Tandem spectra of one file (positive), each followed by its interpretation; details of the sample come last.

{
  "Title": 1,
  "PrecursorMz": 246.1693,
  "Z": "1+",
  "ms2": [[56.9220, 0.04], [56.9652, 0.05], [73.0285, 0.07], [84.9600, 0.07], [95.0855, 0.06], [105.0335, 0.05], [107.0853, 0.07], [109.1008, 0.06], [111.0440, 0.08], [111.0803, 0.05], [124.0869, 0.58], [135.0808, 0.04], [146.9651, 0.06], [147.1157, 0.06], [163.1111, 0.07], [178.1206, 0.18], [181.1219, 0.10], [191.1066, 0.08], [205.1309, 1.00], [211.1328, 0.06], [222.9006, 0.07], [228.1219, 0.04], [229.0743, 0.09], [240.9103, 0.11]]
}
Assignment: Assigned ions: 181.1219 C11H17O2+, 163.1111 C11H15O+, 111.0440 C6H7O2+, 73.0285 C3H5O2+. The ion is C12H24NO4+. Estimated probability 0.94. Retention 149 s.

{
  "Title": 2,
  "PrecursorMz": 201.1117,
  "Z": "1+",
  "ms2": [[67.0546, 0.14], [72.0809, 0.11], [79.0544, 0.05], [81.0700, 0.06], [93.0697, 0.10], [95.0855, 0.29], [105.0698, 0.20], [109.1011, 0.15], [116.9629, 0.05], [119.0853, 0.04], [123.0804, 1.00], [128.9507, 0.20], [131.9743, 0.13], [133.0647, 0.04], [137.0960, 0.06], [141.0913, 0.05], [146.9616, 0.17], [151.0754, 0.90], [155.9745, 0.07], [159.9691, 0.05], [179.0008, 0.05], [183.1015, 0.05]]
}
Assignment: Peaks explained: 151.0754 C9H11O2+, 123.0804 C8H11O+, 95.0855 C7H11+. The ion is C10H17O4+. Estimated probability 1.00. Retention 150 s.

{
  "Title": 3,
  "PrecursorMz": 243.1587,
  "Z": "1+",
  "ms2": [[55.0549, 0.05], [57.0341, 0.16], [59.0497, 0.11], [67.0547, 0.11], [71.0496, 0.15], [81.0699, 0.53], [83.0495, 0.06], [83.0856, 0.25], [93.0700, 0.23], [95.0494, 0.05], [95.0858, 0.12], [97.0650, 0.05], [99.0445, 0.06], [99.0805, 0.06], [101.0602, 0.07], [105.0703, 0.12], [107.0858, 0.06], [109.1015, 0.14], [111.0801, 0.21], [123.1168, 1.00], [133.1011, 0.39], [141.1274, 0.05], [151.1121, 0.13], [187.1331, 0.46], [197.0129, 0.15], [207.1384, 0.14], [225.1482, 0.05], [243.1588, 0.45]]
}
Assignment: Fragments: 187.1331 C10H19O3+, 133.1011 C10H13+, 123.1168 C9H15+, 81.0699 C6H9+. C13H23O4+; most likely C13H22O4 as [M+H]+. No structure assigned. Estimated probability 0.94. Retention 151 s.

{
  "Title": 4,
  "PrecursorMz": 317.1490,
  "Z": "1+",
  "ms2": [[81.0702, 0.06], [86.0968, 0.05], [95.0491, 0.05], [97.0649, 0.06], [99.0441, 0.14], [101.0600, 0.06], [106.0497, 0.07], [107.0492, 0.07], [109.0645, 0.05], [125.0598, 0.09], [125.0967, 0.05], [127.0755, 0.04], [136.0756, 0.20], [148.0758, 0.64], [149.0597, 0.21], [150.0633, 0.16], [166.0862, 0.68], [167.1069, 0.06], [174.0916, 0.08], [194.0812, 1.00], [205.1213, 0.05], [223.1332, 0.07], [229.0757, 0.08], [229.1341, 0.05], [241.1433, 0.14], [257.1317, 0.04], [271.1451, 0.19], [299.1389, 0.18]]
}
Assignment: Fragments: 194.0812 C10H12NO3+, 166.0862 C9H12NO2+. The ion is C17H21N2O4+. Estimated probability 0.99. Retention 152 s.

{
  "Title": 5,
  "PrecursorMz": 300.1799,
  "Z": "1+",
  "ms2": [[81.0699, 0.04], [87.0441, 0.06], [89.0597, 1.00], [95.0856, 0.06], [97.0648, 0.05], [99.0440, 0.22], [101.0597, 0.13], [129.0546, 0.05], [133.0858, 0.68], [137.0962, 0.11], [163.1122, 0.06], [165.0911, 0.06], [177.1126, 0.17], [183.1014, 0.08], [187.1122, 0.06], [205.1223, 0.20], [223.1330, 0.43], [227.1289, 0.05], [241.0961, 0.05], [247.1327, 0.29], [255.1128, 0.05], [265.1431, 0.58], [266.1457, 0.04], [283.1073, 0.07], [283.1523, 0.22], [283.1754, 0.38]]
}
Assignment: Peaks explained: 283.1523 C15H23O5+, 265.1431 C15H21O4+, 247.1327 C15H19O3+, 223.1330 C13H19O3+, 133.0858 C6H13O3+, 89.0597 C4H9O2+. Tentative composition C15H26NO5+. Estimated probability 0.81. Retention 154 s.

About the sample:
Source given for the study: environmental samples
Mass spectrometer: Q Exactive
Preparation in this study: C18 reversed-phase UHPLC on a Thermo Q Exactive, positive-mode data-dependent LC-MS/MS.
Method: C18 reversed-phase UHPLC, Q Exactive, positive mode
Title: EMP 500 Metabolomics
MassIVE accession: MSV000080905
